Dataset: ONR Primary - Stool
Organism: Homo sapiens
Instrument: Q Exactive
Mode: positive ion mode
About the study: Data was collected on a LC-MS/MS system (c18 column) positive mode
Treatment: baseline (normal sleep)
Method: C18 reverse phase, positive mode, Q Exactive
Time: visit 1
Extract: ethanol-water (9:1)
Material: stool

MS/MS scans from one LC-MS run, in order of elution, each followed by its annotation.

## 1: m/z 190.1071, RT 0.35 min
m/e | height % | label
190.1075 | 55 | C8H16NO4+ precursor
172.0967 | 23 | C8H14NO3+ (H2O lost)
154.0862 | 24 | C8H12NO2+ (2 H2O lost)
144.1019 | 56 | C7H14NO2+ (CH2O2 lost)
130.0862 | 65 | C6H12NO2+ (C2H4O2 lost)
126.0913 | 87 | C7H12NO+ (CH2O2 + H2O lost)
118.0862 | 14 | C5H12NO2+ (C3H4O2 lost)
112.0756 | 42 | C6H10NO+ (C2H6O3 lost)
101.0597 | 79 | C5H9O2+ (C3H7NO2 lost)
98.0964 | 15 | C6H12N+ (C2H4O4 lost)
90.0549 | 24 | C3H8NO2+ (C5H8O2 lost)
84.0808 | 100 | C5H10N+ (C3H6O4 lost)
60.0812 | 25 | C3H10N+ (C5H6O4 lost)
55.0547 | 26 | C4H7+ (C4H9NO4 lost)
Assignment: Composition C8H16NO4+; not identified further.

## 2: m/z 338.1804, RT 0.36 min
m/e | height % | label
338.1774 | 9 | C14H28NO8+ precursor
321.1744 | 9 | 
320.1702 | 100 | C14H26NO7+ (H2O lost)
302.1591 | 21 | C14H24NO6+ (2 H2O lost)
244.1176 | 10 | C11H18NO5+ (C3H10O3 lost)
226.1075 | 10 | C11H16NO4+ (C3H12O4 lost)
208.0969 | 10 | C11H14NO3+ (C3H14O5 lost)
196.0967 | 40 | 
130.0863 | 28 | C6H12NO2+
118.0863 | 10 | C5H12NO2+
112.0756 | 20 | C6H10NO+
101.0597 | 13 | C5H9O2+
84.0808 | 16 | C5H10N+
81.0337 | 8 | C5H5O+
Assignment: Likely formula C14H27NO8 ([M+H]+, ion C14H28NO8+).

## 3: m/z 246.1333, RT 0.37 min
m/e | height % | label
246.1332 | 33 | C11H20NO5+ precursor
228.1227 | 48 | C11H18NO4+ (H2O lost)
218.1385 | 11 | C10H20NO4+ (CO lost)
210.1122 | 8 | C11H16NO3+ (2 H2O lost)
200.1279 | 100 | C10H18NO3+ (CH2O2 lost)
182.1174 | 29 | C10H16NO2+ (CH2O2 + H2O lost)
164.1069 | 8 | C10H14NO+ (CH6O4 lost)
131.0576 | 23 | 
114.0548 | 7 | C5H8NO2+ (C6H12O3 lost)
100.0756 | 6 | C5H10NO+ (C6H10O4 lost)
98.0963 | 7 | C6H12N+ (C5H8O5 lost)
87.0314 | 12 | 
86.0964 | 29 | C5H12N+ (C6H8O5 lost)
70.0654 | 6 | C4H8N+ (C7H12O5 lost)
Assignment: Composition C11H20NO5+; not identified further.

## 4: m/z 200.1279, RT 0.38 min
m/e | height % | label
200.1278 | 100 | C10H18NO3+ precursor
182.0940 | 9 | C10H14O3+•
181.1334 | 18 | 
154.0974 | 11 | 
144.0653 | 6 | C6H10NO3+ (C4H8 lost)
128.1069 | 12 | C7H14NO+ (C3H4O2 lost)
128.0706 | 6 | C6H10NO2+ (C4H8O lost)
126.0547 | 5 | C6H8NO2+ (C4H10O lost)
98.0964 | 36 | C6H12N+ (C4H6O3 lost)
86.0965 | 10 | C5H12N+ (C5H6O3 lost)
85.0285 | 9 | C4H5O2+ (C6H13NO lost)
84.0809 | 16 | C5H10N+ (C5H8O3 lost)
72.0811 | 6 | C4H10N+ (C6H8O3 lost)
70.0654 | 7 | C4H8N+ (C6H10O3 lost)
Assignment: Composition C10H18NO3+; not identified further.

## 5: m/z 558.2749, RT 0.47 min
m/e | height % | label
540.2639 | 6 | C23H42NO13+ (H2O lost)
280.1383 | 6 | C11H22NO7+
262.1280 | 100 | C11H20NO6+
244.1176 | 26 | C11H18NO5+
226.1073 | 6 | C11H16NO4+
196.0966 | 21 | C10H14NO3+
143.0701 | 14 | C7H11O3+
130.0861 | 8 | C6H12NO2+
127.0388 | 6 | C6H7O3+
113.0596 | 12 | C6H9O2+
112.0756 | 7 | C6H10NO+
101.0597 | 8 | C5H9O2+
97.0283 | 18 | C5H5O2+
85.0284 | 22 | C4H5O2+
Assignment: Ion C23H44NO14+; neutral C23H43NO14, RDBE 3; structure open.

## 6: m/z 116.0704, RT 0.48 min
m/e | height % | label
116.0704 | 62 | C5H10NO2+ precursor
98.0599 | 4 | C5H8NO+ (H2O lost)
88.0756 | 3 | 
87.0440 | 2 | 
74.9378 | 2 | 
72.0811 | 2 | 
72.0446 | 11 | C3H6NO+ (C2H4O lost)
71.0687 | 2 | 
70.0653 | 100 | C4H8N+ (CH2O2 lost)
59.0495 | 3 | 
Assignment: Composition C5H10NO2+; not identified further.

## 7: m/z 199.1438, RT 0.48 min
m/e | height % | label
199.1437 | 43 | C10H19N2O2+ precursor
182.1368 | 4 | 
182.0804 | 6 | 
181.1333 | 100 | C10H17N2O+ (H2O lost)
181.0987 | 5 | 
172.0052 | 5 | 
153.1385 | 6 | C9H17N2+ (CH2O2 lost)
152.1309 | 7 | 
151.1229 | 8 | C9H15N2+ (CH4O2 lost)
139.0864 | 4 | 
137.1072 | 7 | C8H13N2+ (C2H6O2 lost)
136.0755 | 5 | C8H10NO+ (C2H9NO lost)
84.0808 | 6 | C5H10N+ (C5H9NO2 lost)
72.0810 | 10 | C4H10N+ (C6H9NO2 lost)
Assignment: Composition C10H19N2O2+; not identified further.

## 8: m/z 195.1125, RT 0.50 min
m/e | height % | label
195.1116 | 36 | C10H15N2O2+ precursor
178.0860 | 10 | C10H12NO2+ (NH3 lost)
167.1178 | 4 | 
152.0705 | 6 | C8H10NO2+ (C2H5N lost)
151.0967 | 3 | 
150.0911 | 4 | C9H12NO+ (CH3NO lost)
135.0438 | 4 | 
133.0858 | 19 | 
125.0709 | 3 | 
107.0703 | 5 | 
96.0445 | 2 | 
95.0602 | 3 | 
89.0597 | 100 | 
70.0652 | 3 | 
Assignment: Composition C10H15N2O2+; not identified further. May be an in-source fragment.

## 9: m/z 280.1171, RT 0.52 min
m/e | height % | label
280.1170 | 41 | C14H18NO5+ precursor
262.1064 | 74 | C14H16NO4+ (H2O lost)
234.1122 | 100 | C13H16NO3+ (CH2O2 lost)
216.1019 | 23 | C13H14NO2+ (CH2O2 + H2O lost)
198.0910 | 21 | C13H12NO+ (CH6O4 lost)
156.0807 | 25 | C11H10N+ (C3H8O5 lost)
144.0807 | 17 | C10H10N+ (C4H8O5 lost)
132.0806 | 30 | C9H10N+ (C5H8O5 lost)
131.0581 | 27 | 
130.0649 | 21 | C9H8N+ (C5H10O5 lost)
120.0806 | 58 | C8H10N+ (C6H8O5 lost)
91.0541 | 27 | C7H7+ (C7H11NO5 lost)
85.0284 | 14 | C4H5O2+ (C10H13NO3 lost)
84.0808 | 14 | C5H10N+ (C9H8O5 lost)
Assignment: Composition C14H18NO5+; not identified further.

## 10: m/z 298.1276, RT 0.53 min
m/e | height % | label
298.1234 | 18 | 
280.1174 | 80 | C14H18NO5+ (H2O lost)
262.1068 | 82 | C14H16NO4+ (2 H2O lost)
252.1217 | 15 | 
234.1123 | 100 | C13H16NO3+ (CH2O2 + H2O lost)
216.1015 | 26 | C13H14NO2+ (CH6O4 lost)
198.0912 | 17 | C13H12NO+ (CH8O5 lost)
166.0856 | 18 | C9H12NO2+ (C5H8O4 lost)
156.0804 | 14 | C11H10N+ (C3H10O6 lost)
132.0806 | 37 | C9H10N+ (C5H10O6 lost)
130.0652 | 15 | C9H8N+ (C5H12O6 lost)
120.0807 | 51 | C8H10N+ (C6H10O6 lost)
91.0542 | 18 | C7H7+
84.0808 | 23 | 
Assignment: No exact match. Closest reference: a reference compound, O=CC(NC(Cc1ccccc1)C(=O)O)C(O)C(O)C(O)CO ([M+H]+ 328.1391), shifted by -30.0106 (-CH2O). That gives C14H19NO6 ([M+H]+). The link is tentative.

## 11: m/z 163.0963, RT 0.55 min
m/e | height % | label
136.0757 | 3 | 
134.0597 | 3 | 
133.0857 | 2 | 
103.0753 | 10 | C5H11O2+ (C2H4O2 lost)
89.0597 | 17 | C4H9O2+ (C3H6O2 lost)
88.0474 | 3 | 
87.0440 | 100 | C4H7O2+ (C3H8O2 lost)
77.0598 | 5 | C3H9O2+ (C4H6O2 lost)
59.0495 | 45 | C3H7O+ (C4H8O3 lost)
Assignment: Composition C7H15O4+; not identified further.

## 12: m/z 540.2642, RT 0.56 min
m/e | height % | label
263.1318 | 8 | 
262.1282 | 100 | C11H20NO6+
244.1175 | 49 | C11H18NO5+
234.1337 | 9 | C10H20NO5+
216.1230 | 28 | C10H18NO4+
196.0967 | 22 | C10H14NO3+
143.0702 | 17 | C7H11O3+
130.0862 | 11 | C6H12NO2+
118.0857 | 15 | C5H12NO2+
113.0596 | 13 | C6H9O2+
101.0595 | 8 | C5H9O2+
97.0283 | 20 | C5H5O2+
85.0284 | 29 | C4H5O2+
72.0811 | 12 | C4H10N+
Assignment: Composition C23H42NO13+; not identified further.

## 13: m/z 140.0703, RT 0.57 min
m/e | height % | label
140.0703 | 91 | C7H10NO2+ precursor
122.0601 | 12 | C7H8NO+ (H2O lost)
116.9655 | 17 | 
112.0757 | 19 | C6H10NO+ (CO lost)
100.0755 | 13 | 
98.0600 | 100 | C5H8NO+ (C2H2O lost)
95.0601 | 8 | 
95.0491 | 8 | C6H7O+ (CH3NO lost)
94.0651 | 7 | C6H8N+ (CH2O2 lost)
84.0810 | 6 | C5H10N+ (C2O2 lost)
81.0336 | 10 | C5H5O+ (C2H5NO lost)
80.0497 | 8 | C5H6N+ (C2H4O2 lost)
70.0654 | 43 | C4H8N+ (C3H2O2 lost)
55.0547 | 16 | C4H7+ (C3H3NO2 lost)
Assignment: Composition C7H10NO2+; not identified further.

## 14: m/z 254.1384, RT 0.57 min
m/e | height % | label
254.1375 | 100 | C13H20NO4+ precursor
237.1586 | 8 | 
237.1221 | 7 | 
236.0902 | 6 | 
209.1639 | 11 | 
195.1116 | 8 | 
154.0862 | 34 | C8H12NO2+ (C5H8O2 lost)
136.0751 | 11 | C8H10NO+ (C5H10O3 lost)
109.0756 | 8 | 
107.0486 | 9 | C7H7O+ (C6H13NO3 lost)
101.0594 | 14 | C5H9O2+ (C8H11NO2 lost)
84.0808 | 19 | C5H10N+ (C8H10O4 lost)
70.0654 | 39 | C4H8N+ (C9H12O4 lost)
55.0545 | 10 | C4H7+ (C9H13NO4 lost)
Assignment: Likely formula C13H19NO4 ([M+H]+, ion C13H20NO4+).

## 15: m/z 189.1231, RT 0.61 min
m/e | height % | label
162.0912 | 11 | 
146.0601 | 3 | 
143.1176 | 37 | C7H15N2O+ (CH2O2 lost)
132.1018 | 43 | C6H14NO2+ (C2H3NO lost)
130.0859 | 9 | C6H12NO2+ (C2H5NO lost)
126.0907 | 4 | 
118.0863 | 3 | 
105.0699 | 3 | 
101.0596 | 4 | 
86.0965 | 100 | C5H12N+ (C3H5NO3 lost)
84.0809 | 13 | C5H10N+ (C3H7NO3 lost)
75.0556 | 3 | 
72.0811 | 6 | C4H10N+ (C4H7NO3 lost)
56.9652 | 3 | 
Assignment: Likely formula C8H16N2O3 ([M+H]+, ion C8H17N2O3+).
Candidates for C8H16N2O3 [M+H]+, with the chance of each: 15% Gly-Ile, CCC(C)C(NC(=O)CN)C(=O)O; 12% Gly-Leu, CC(C)CC(NC(=O)CN)C(=O)O; 73% none of these

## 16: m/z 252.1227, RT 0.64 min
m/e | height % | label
252.1219 | 97 | C13H18NO4+ precursor
235.1445 | 15 | 
234.1118 | 100 | C13H16NO3+ (H2O lost)
216.1017 | 26 | C13H14NO2+ (2 H2O lost)
188.1069 | 26 | C12H14NO+ (CH2O2 + H2O lost)
152.0706 | 16 | C8H10NO2+ (C5H8O2 lost)
140.0702 | 28 | C7H10NO2+ (C6H8O2 lost)
134.0600 | 40 | C8H8NO+ (C5H10O3 lost)
112.0757 | 99 | C6H10NO+ (C7H8O3 lost)
107.0490 | 22 | C7H7O+ (C6H11NO3 lost)
101.0598 | 44 | C5H9O2+ (C8H9NO2 lost)
84.0807 | 46 | C5H10N+ (C8H8O4 lost)
70.0654 | 15 | C4H8N+ (C9H10O4 lost)
55.0546 | 32 | C4H7+ (C9H11NO4 lost)
Assignment: Likely formula C13H17NO4 ([M+H]+, ion C13H18NO4+).
Candidates for C13H17NO4 [M+H]+, with the chance of each: 20% O=C(O)CCCCNCC(=O)c1ccc(O)cc1 (in silico); 80% none of these

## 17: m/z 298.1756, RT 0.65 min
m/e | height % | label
298.1756 | 76 | C14H24N3O4+ precursor
280.1650 | 100 | C14H22N3O3+ (H2O lost)
280.1200 | 13 | 
262.1541 | 18 | C14H20N3O2+ (2 H2O lost)
234.1120 | 13 | C13H16NO3+ (CH8N2O lost)
214.1187 | 10 | C9H16N3O3+ (C5H8O lost)
168.1130 | 19 | C8H14N3O+ (C6H10O3 lost)
142.0974 | 25 | C6H12N3O+ (C8H12O3 lost)
125.0709 | 30 | C6H9N2O+ (C8H15NO3 lost)
124.0867 | 23 | C6H10N3+ (C8H14O4 lost)
107.0602 | 21 | C6H7N2+ (C8H17NO4 lost)
95.0604 | 10 | C5H7N2+
84.0809 | 13 | C5H10N+
81.0448 | 23 | C4H5N2+
Assignment: Likely formula C14H23N3O4 ([M+H]+, ion C14H24N3O4+).
Candidates for C14H23N3O4 [M+H]+, with the chance of each: 20% O=C(O)CCCCCCC(=O)NC(CO)Cc1cnc[nH]1 (in silico); 80% none of these

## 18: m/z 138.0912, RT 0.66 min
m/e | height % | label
138.0912 | 100 | C8H12NO+ precursor
120.0442 | 4 | 
110.0963 | 41 | C7H12N+ (CO lost)
110.0598 | 7 | C6H8NO+ (C2H4 lost)
108.0443 | 19 | C6H6NO+ (C2H6 lost)
96.0443 | 5 | C5H6NO+ (C3H6 lost)
95.0728 | 9 | 
95.0489 | 5 | C6H7O+ (C2H5N lost)
94.0651 | 11 | C6H8N+ (C2H4O lost)
93.0698 | 24 | C7H9+ (CH3NO lost)
91.0541 | 6 | C7H7+ (CH5NO lost)
81.0336 | 6 | C5H5O+ (C3H7N lost)
80.0498 | 5 | C5H6N+ (C3H6O lost)
67.0546 | 7 | C5H7+ (C3H5NO lost)
Assignment: Composition C8H12NO+; not identified further.

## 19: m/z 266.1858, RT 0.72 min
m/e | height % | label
266.1856 | 100 | C14H24N3O2+ precursor
248.1759 | 23 | C14H22N3O+ (H2O lost)
248.0906 | 19 | 
221.1295 | 7 | 
220.1334 | 9 | C13H18NO2+ (CH6N2 lost)
220.1095 | 8 | 
220.0608 | 7 | 
167.0810 | 9 | C8H11N2O2+ (C6H13N lost)
125.0709 | 25 | C6H9N2O+ (C8H15NO lost)
124.0868 | 25 | C6H10N3+ (C8H14O2 lost)
116.0705 | 31 | C5H10NO2+ (C9H14N2 lost)
107.0603 | 23 | C6H7N2+ (C8H17NO2 lost)
84.0808 | 25 | C5H10N+ (C9H14N2O2 lost)
81.0449 | 26 | C4H5N2+ (C10H19NO2 lost)
Assignment: Best ion formula, uncertain: C14H24N3O2+.

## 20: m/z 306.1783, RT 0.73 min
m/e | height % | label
306.1790 | 100 | C14H25N3NaO3+ precursor
259.1160 | 3 | 
251.1753 | 4 | C14H23N2O2+ (H2NNaO lost)
172.8234 | 2 | 
84.0808 | 5 | C5H10N+
64.8980 | 2 | 
62.9420 | 2 | 
60.0444 | 2 | C2H6NO+
Assignment: Likely formula C14H25N3O3 ([M+Na]+, ion C14H25N3NaO3+). Another ion of the same compound would help confirm this.
